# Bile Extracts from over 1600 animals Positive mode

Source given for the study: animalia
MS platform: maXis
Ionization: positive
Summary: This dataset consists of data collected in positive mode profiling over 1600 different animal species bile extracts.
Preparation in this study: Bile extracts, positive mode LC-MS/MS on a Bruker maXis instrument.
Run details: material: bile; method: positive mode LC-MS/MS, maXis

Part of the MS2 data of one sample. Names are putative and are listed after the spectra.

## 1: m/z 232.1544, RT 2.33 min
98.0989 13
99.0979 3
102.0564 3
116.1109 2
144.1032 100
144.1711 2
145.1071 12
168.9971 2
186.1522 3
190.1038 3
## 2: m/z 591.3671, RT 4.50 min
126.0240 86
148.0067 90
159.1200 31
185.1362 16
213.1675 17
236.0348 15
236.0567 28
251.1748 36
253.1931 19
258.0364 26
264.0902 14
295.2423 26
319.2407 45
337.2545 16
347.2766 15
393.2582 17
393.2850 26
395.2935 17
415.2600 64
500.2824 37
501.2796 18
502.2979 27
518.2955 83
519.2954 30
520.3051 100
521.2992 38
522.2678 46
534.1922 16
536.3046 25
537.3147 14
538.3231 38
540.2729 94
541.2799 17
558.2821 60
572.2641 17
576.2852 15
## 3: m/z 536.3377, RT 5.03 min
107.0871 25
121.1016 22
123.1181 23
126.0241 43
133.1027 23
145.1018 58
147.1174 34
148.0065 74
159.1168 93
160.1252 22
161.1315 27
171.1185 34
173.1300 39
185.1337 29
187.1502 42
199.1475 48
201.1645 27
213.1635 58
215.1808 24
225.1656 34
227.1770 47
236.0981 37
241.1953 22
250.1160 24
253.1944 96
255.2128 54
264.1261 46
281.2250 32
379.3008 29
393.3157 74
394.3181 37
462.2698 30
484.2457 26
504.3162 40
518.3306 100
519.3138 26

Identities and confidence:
1 (232.1544): Composition C11H22NO4+; not identified further. Class: Carboxylic acids and derivatives.
Peak assignments: 144.1032: C7H14NO2+ loss of C4H8O2
2 (591.3671): Composition C29H55N2O8S+; not identified further. This ion alone may not settle the call.
Peak assignments: 126.0240: C5H6N2S+•; 148.0067: C4H6NO3S+; 159.1200: C9H19S+; 185.1362: C11H21S+; 213.1675: C13H25S+; 236.0567: C11H10NO5+; 251.1748: C14H23N2O2+; 253.1931: C14H25N2O2+; 264.0902: C10H18NO5S+; 295.2423: C22H31+; 393.2582: C18H37N2O7+ loss of C11H18OS; 415.2600: C21H37NO7+•; 500.2824: C26H44O7S+•; 501.2796: C25H43NO7S+•; 502.2979: C29H44NO4S+ loss of H11NO4; 518.2955: C26H46O8S+•; 537.3147: C29H47NO6S+•; 538.3231: C29H48NO6S+ loss of 2 H2O + NH3
3 (536.3377): Composition C30H50NO5S+; not identified further.
Peak assignments: 121.1016: C9H13+; 123.1181: C9H15+; 133.1027: C10H13+; 145.1018: C11H13+; 147.1174: C11H15+; 148.0065: C4H6NO3S+; 159.1168: C12H15+; 160.1252: C12H16+•; 171.1185: C13H15+; 185.1337: C14H17+; 199.1475: C15H19+; 201.1645: C15H21+; 213.1635: C16H21+; 215.1808: C16H23+; 225.1656: C17H21+; 241.1953: C18H25+; 253.1944: C19H25+; 264.1261: C11H22NO4S+; 281.2250: C21H29+; 393.3157: C28H41O+ loss of C2H9NO4S; 462.2698: C26H40NO4S+ loss of C4H10O; 504.3162: C29H46NO4S+ loss of CH4O; 518.3306: C30H48NO4S+ loss of H2O; 519.3138: C30H47O5S+ loss of NH3
